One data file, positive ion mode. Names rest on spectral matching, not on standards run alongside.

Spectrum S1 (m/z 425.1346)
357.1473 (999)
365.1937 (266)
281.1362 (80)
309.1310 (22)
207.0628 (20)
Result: Unknown. Observed at 1365 s.

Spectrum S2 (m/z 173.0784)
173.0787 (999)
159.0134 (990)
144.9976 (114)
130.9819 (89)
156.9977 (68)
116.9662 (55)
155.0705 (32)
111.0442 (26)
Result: No annotation. Observed at 1387 s.

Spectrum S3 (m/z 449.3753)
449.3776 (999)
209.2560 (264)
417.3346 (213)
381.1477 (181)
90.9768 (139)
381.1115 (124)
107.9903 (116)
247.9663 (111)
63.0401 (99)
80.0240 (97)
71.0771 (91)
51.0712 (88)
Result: Unassigned. Observed at 1369 s.

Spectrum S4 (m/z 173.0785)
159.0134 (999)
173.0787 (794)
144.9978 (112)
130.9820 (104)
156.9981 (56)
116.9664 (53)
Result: Unassigned. Observed at 1441 s.

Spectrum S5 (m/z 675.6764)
338.3418 (999) C22H44NO+
97.1013 (838) C7H13+
83.0856 (793) C6H11+
303.3047 (674) C22H39+
321.3154 (632) C22H41O+
95.0857 (584) C7H11+
57.0702 (515) C4H9+
135.1170 (503) C10H15+
69.0700 (491) C5H9+
111.1170 (488) C8H15+
109.1013 (461) C8H13+
81.0700 (452) C6H9+
149.1327 (391) C11H17+
71.0856 (389) C5H11+
114.0915 (357) C6H12NO+
121.1013 (348) C9H13+
123.1170 (292) C9H15+
128.1071 (277) C7H14NO+
Result: Composition C44H87N2O2+; not identified further. Observed at 1418 s.

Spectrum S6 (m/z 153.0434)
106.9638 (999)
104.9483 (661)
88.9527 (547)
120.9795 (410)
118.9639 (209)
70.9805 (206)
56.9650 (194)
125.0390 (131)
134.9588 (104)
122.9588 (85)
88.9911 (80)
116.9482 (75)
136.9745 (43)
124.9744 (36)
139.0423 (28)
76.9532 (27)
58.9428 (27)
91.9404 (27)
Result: Not annotated. Observed at 1487 s.

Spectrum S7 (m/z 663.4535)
495.2665 (999) C30H40O4P+
439.2037 (308) C26H32O4P+
551.3296 (216) C34H48O4P+
383.1414 (42) C22H24O4P+
57.0702 (35)
607.3936 (26) C38H56O4P+
Result: Putatively Tris(2,4-di-tert-butylphenyl)phosphate (C42H63O4P, [M+H]+): CC(C)(C)c1ccc(OP(=O)(Oc2ccc(C(C)(C)C)cc2C(C)(C)C)Oc2ccc(C(C)(C)C)cc2C(C)(C)C)c(C(C)(C)C)c1. Observed at 1433 s.

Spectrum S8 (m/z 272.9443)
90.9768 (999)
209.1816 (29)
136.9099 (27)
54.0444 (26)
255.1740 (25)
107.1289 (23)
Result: No confident match or formula. Observed at 1458 s.

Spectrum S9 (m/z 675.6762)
338.3418 (999) C22H44NO+
97.1014 (679) C7H13+
83.0856 (678) C6H11+
111.1169 (626) C8H15+
95.0856 (574) C7H11+
81.0699 (542) C6H9+
321.3156 (540) C22H41O+
69.0700 (501) C5H9+
303.3051 (480) C22H39+
57.0701 (463) C4H9+
135.1170 (450) C10H15+
109.1014 (392) C8H13+
121.1013 (381) C9H13+
149.1329 (340) C11H17+
114.0915 (316) C6H12NO+
71.0856 (284) C5H11+
100.0759 (262) C5H10NO+
128.1072 (227) C7H14NO+
Result: Composition C44H87N2O2+; not identified further. Observed at 1429 s.

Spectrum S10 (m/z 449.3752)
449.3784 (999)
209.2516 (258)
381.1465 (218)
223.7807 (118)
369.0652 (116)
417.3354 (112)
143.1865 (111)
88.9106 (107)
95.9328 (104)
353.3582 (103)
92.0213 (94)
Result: No confident match or formula. Observed at 1380 s.

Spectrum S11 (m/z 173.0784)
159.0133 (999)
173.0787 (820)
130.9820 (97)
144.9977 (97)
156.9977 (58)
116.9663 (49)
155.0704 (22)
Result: No confident match or formula. Observed at 1377 s.

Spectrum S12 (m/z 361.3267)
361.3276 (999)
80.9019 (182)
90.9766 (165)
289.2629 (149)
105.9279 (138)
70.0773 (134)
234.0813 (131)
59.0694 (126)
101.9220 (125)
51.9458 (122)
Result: No confident match or formula. Observed at 1445 s.

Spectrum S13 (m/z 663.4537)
495.2666 (999) C30H40O4P+
439.2039 (312) C26H32O4P+
551.3294 (192) C34H48O4P+
383.1409 (43) C22H24O4P+
57.0702 (40)
357.1474 (21)
Result: Putatively Tris(2,4-di-tert-butylphenyl)phosphate (C42H63O4P, [M+H]+): CC(C)(C)c1ccc(OP(=O)(Oc2ccc(C(C)(C)C)cc2C(C)(C)C)Oc2ccc(C(C)(C)C)cc2C(C)(C)C)c(C(C)(C)C)c1. Observed at 1407 s.

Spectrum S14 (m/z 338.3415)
83.0856 (999) C6H11+
97.1013 (895) C7H13+
69.0700 (686) C5H9+
57.0701 (607) C4H9+
338.3416 (552) C22H44NO+ precursor
95.0856 (543) C7H11+
71.0856 (520) C5H11+
111.1169 (512) C8H15+
81.0700 (506) C6H9+
135.1169 (490) C10H15+
109.1013 (410) C8H13+
149.1326 (386) C11H17+
114.0915 (383) C6H12NO+
303.3047 (371) C22H39+
121.1013 (334) C9H13+
100.0758 (305) C5H10NO+
85.1013 (294) C6H13+
321.3151 (280) C22H41O+
Result: Composition C22H44NO+; not identified further. May be an in-source fragment. Observed at 1428 s.

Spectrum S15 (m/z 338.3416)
83.0856 (999) C6H11+
97.1013 (973) C7H13+
69.0700 (731) C5H9+
57.0701 (648) C4H9+
95.0857 (597) C7H11+
111.1169 (555) C8H15+
71.0856 (540) C5H11+
338.3416 (539) C22H44NO+ precursor
81.0700 (523) C6H9+
135.1169 (510) C10H15+
109.1013 (414) C8H13+
114.0915 (407) C6H12NO+
149.1326 (393) C11H17+
303.3046 (388) C22H39+
121.1013 (374) C9H13+
85.1013 (331) C6H13+
100.0758 (319) C5H10NO+
321.3152 (279) C22H41O+
Result: Composition C22H44NO+; not identified further. May be an in-source fragment. Observed at 1418 s.

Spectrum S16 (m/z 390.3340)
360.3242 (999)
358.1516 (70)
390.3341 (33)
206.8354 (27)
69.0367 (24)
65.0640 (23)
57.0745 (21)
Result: Unassigned. Observed at 1402 s.

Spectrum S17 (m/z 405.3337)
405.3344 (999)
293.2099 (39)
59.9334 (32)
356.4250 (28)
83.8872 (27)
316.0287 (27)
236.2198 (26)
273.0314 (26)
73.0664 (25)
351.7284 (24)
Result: Unassigned. Observed at 1366 s.

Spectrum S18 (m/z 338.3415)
83.0857 (999) C6H11+
97.1014 (949) C7H13+
338.3418 (936) C22H44NO+ precursor
69.0700 (771) C5H9+
57.0702 (667) C4H9+
111.1170 (548) C8H15+
95.0857 (547) C7H11+
81.0700 (532) C6H9+
71.0857 (501) C5H11+
135.1170 (474) C10H15+
256.2637 (423)
109.1014 (419) C8H13+
303.3049 (407) C22H39+
114.0915 (390) C6H12NO+
149.1328 (388) C11H17+
121.1014 (363) C9H13+
321.3152 (341) C22H41O+
100.0758 (324) C5H10NO+
Result: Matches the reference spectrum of FA 22:1 amide: C22H43NO, ion [M+H]+. Double-bond position and branching are not determined. Observed at 1386 s.

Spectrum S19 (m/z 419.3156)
71.0857 (999) C5H11+
149.0236 (806) C8H5O3+
85.1013 (571) C6H13+
57.0702 (505) C4H9+
86.0619 (26)
345.2106 (26)
Result: The ion is best explained as C26H43O4+. Observed at 1401 s.

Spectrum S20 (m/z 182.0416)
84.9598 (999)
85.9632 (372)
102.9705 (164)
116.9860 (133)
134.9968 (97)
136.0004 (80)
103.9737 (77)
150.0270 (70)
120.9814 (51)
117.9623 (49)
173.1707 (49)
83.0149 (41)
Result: No confident match or formula. Observed at 1478 s.

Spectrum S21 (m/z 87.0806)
55.0546 (999) C4H7+
87.0807 (494) C5H11O+ precursor
69.0701 (63) C5H9+
59.0494 (59) C3H7O+
53.0388 (23)
Result: C5H11O+; most likely C5H10O as [M+H]+. No structure assigned. Observed at 1364 s.
Ranked candidates for C5H10O [M+H]+: 6% Pentanal, CCCCC=O | 5% 2-Pentanone, CCCC(C)=O | 5% Isovaleraldehyde, CC(C)CC=O | 84% something else

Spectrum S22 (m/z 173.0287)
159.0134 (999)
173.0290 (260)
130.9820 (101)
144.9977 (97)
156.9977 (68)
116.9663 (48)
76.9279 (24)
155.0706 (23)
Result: Unknown. Observed at 1485 s.

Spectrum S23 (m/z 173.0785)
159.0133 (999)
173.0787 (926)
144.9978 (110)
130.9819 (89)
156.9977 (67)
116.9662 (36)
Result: Not annotated. Observed at 1430 s.

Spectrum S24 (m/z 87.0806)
55.0545 (999) C4H7+
87.0806 (445) C5H11O+ precursor
69.0701 (56) C5H9+
53.0388 (41) C4H5+
59.0495 (23)
Result: C5H11O+; most likely C5H10O as [M+H]+. No structure assigned. Observed at 1466 s.
Ranked candidates for C5H10O [M+H]+: 6% Pentanal, CCCCC=O | 5% 2-Pentanone, CCCC(C)=O | 5% Isovaleraldehyde, CC(C)CC=O | 84% something else

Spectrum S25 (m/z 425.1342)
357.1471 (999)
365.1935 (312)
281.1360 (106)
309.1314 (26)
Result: Unknown. Observed at 1376 s.

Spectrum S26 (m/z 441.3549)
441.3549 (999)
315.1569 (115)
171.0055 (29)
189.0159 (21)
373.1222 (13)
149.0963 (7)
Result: No confident match or formula. Observed at 1371 s.

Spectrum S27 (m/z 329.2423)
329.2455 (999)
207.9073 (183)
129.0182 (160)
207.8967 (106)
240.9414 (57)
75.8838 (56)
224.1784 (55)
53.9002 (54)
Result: No annotation. Observed at 1409 s.

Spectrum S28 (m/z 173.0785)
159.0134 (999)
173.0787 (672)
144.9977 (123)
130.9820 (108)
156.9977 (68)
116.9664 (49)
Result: No annotation. Observed at 1462 s.

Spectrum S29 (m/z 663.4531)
495.2665 (999) C30H40O4P+
439.2038 (316) C26H32O4P+
551.3293 (189) C34H48O4P+
383.1412 (48) C22H24O4P+
57.0701 (39)
Result: C42H63O4P, seen as [M+H]+. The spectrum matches Tris(2,4-di-tert-butylphenyl)phosphate, CC(C)(C)c1ccc(OP(=O)(Oc2ccc(C(C)(C)C)cc2C(C)(C)C)Oc2ccc(C(C)(C)C)cc2C(C)(C)C)c(C(C)(C)C)c1 (MSI level 2). Observed at 1386 s.

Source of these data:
Instrument: Q Exactive HF
This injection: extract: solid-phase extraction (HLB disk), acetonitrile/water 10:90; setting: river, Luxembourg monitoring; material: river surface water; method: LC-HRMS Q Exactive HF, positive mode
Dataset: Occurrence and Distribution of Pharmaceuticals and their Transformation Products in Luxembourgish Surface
